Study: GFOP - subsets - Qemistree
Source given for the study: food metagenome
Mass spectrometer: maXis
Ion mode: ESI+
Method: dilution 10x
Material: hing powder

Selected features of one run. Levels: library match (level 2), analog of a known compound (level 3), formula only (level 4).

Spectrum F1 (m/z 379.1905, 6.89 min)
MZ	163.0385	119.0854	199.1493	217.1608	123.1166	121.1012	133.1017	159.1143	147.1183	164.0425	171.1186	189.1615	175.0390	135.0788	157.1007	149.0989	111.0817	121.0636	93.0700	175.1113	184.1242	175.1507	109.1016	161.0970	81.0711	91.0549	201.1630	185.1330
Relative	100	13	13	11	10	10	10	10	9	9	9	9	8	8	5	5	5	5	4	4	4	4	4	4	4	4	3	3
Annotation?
Composition C24H27O4+; not identified further. (p = 0.98).
Possible structures for C24H28O5 [M+H-H2O]+ (probability): ferocaulidin, CC1=CC(=O)C2C(C)(C)C(O)CCC2(C)C1COc1ccc2ccc(=O)oc2c1, p=0.28; C=C(C)C1CC=C(C)C(COc2ccc3ccc(=O)oc3c2)C1(C)CCC(=O)O, p=0.03; something else, p=0.69
Peak assignments: 93.0700 C7H9+; 109.1016 C8H13+; 119.0854 C9H11+; 121.1012 C9H13+; 123.1166 C9H15+; 133.1017 C10H13+; 157.1007 C12H13+; 175.0390 C10H7O3+; 175.1113 C12H15O+; 199.1493 C15H19+ loss of C9H8O4

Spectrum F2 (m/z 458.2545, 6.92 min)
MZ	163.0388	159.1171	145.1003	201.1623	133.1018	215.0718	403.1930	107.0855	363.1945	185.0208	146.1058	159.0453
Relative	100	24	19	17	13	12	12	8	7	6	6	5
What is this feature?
C26H36NO6+; most likely C26H32O6 as [M+NH4]+. No structure assigned. (p = 0.97).
Peak assignments: 107.0855 C8H11+; 133.1018 C10H13+; 145.1003 C11H13+; 159.1171 C12H15+; 215.0718 C16H9N+•; 363.1945 C24H27O3+ loss of C2H9NO3

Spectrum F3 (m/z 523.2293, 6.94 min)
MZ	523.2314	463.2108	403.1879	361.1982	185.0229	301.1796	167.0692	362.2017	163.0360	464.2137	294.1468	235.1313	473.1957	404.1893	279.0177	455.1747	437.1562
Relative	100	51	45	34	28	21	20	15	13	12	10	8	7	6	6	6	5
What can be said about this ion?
C28H36NaO8+; most likely C28H36O8 as [M+Na]+. No structure assigned. (p = 0.98).
Peak assignments: 167.0692 C9H11O3+; 294.1468 C16H22O5+•; 301.1796 C19H25O3+; 361.1982 C19H30NaO5+ loss of C9H6O3; 437.1562 C23H26NaO7+ loss of C5H10O; 523.2314 C28H36NaO8+ precursor

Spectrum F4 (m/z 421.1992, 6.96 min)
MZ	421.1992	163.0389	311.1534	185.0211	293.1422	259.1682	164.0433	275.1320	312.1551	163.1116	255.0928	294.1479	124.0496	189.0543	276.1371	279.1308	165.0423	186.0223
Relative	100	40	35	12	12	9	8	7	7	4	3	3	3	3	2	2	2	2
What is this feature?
Unknown.

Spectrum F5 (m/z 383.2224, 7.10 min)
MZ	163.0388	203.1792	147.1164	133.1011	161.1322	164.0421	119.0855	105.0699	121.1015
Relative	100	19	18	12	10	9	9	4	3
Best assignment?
7-[(6-hydroxy-5,5,8a-trimethyl-2-methylidene-3,4,4a,6,7,8-hexahydro-1H-naphthalen-1-yl)methoxy]chromen-2-one, C24H30O4, [M+H]+, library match (level 2). SMILES C1(C)(C)C(O)CCC2(C)C(COc3ccc4ccc(=O)oc4c3)C(=C)CCC12. (Coumarins and derivatives).
Peak assignments: 105.0699 C8H9+; 119.0855 C9H11+; 121.1015 C9H13+; 133.1011 C10H13+; 147.1164 C11H15+; 161.1322 C12H17+; 203.1792 C15H23+ loss of C9H8O4

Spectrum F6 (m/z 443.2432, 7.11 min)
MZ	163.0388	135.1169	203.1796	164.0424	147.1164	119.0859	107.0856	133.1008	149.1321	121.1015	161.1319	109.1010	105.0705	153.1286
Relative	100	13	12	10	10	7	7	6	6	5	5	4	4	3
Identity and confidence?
[M+H]+, C26H34O6, CC(=O)OC1CCC2(C)C(COc3ccc4ccc(=O)oc4c3)C(C)(O)CCC2C1(C)C, 3-O-Acetylepisamarcandin [level 2]. Belongs to Phenylpropanoids and polyketides > Coumarins and derivatives.
Peak assignments: 105.0705 C8H9+; 107.0856 C8H11+; 109.1010 C8H13+; 119.0859 C9H11+; 121.1015 C9H13+; 133.1008 C10H13+; 135.1169 C10H15+; 147.1164 C11H15+; 161.1319 C12H17+; 203.1796 C15H23+

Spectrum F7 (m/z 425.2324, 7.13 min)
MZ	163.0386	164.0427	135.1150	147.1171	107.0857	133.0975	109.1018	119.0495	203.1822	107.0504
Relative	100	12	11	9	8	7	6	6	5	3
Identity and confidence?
C26H33O5+; most likely C26H32O5 as [M+H]+. No structure assigned. Class: Prenol lipids. (p = 0.84).
Possible structures for C26H32O5 [M+H]+ (probability): CC(=O)OC1CCC(C)=C(CCC(C)=CCOc2ccc3ccc(=O)oc3c2)C1(C)C, p=0.19; C=C1CCC2C(C)(C)C(OC(C)=O)CCC2(C)C1COc1ccc2ccc(=O)oc2c1, p=0.16; C=C1CCC2C(C)(C)C(OC(C)=O)CCC2(C)C1COc1ccc2oc(=O)ccc2c1, p=0.03; something else, p=0.62
Peak assignments: 107.0857 C8H11+; 109.1018 C8H13+; 119.0495 C8H7O+; 147.1171 C11H15+

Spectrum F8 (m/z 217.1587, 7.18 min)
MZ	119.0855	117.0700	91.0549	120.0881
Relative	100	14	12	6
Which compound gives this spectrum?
Composition C15H21O+; not identified further. Class: Prenol lipids. (p = 1.00).
Peak assignments: 91.0549 C7H7+ loss of C8H14O; 117.0700 C9H9+ loss of C6H12O; 119.0855 C9H11+ loss of C6H10O

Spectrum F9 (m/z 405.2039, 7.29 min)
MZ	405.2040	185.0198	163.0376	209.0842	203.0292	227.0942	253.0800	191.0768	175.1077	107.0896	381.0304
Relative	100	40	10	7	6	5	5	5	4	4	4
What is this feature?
No confident match or formula.

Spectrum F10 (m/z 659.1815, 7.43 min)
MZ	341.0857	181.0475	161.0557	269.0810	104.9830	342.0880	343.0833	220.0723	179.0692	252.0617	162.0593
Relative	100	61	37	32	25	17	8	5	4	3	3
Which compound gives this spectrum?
Not annotated.

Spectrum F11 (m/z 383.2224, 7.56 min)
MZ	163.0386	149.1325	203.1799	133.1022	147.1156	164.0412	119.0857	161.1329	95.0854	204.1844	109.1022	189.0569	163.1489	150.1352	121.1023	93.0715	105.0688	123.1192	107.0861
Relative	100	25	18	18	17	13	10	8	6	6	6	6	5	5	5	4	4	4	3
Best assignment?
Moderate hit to 7-[(6-hydroxy-5,5,8a-trimethyl-2-methylidene-3,4,4a,6,7,8-hexahydro-1H-naphthalen-1-yl)methoxy]chromen-2-one, C=C1CCC2C(C)(C)C(O)CCC2(C)C1COc1ccc2ccc(=O)oc2c1; C24H30O4 as [M+H]+. The formula is firmer than the structure. Alternative with the same formula: 7-[(6-hydroxy-2,5,5,8a-tetramethyl-1,4,4a,6,7,8-hexahydronaphthalen-1-yl)methoxy]chromen-2-one (CC1=CCC2C(C)(C)C(O)CCC2(C)C1COc1ccc2ccc(=O)oc2c1). (Phenylpropanoids and polyketides > Coumarins and derivatives).
Peak assignments: 95.0854 C7H11+; 105.0688 C8H9+; 107.0861 C8H11+; 109.1022 C8H13+; 119.0857 C9H11+; 161.1329 C12H17+; 163.1489 C12H19+; 203.1799 C15H23+ loss of C9H8O4

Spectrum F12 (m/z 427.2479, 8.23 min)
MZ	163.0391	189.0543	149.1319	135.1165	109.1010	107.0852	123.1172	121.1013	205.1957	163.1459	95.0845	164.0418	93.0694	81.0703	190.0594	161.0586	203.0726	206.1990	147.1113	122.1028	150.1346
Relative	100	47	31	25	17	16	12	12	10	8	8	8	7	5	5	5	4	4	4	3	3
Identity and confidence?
C26H35O5+; most likely C26H34O5 as [M+H]+. No structure assigned. (p = 0.92).
Peak assignments: 81.0703 C6H9+; 93.0694 C7H9+; 95.0845 C7H11+; 107.0852 C8H11+; 109.1010 C8H13+; 121.1013 C9H13+; 123.1172 C9H15+; 135.1165 C10H15+; 149.1319 C11H17+; 189.0543 C11H9O3+; 205.1957 C15H25+
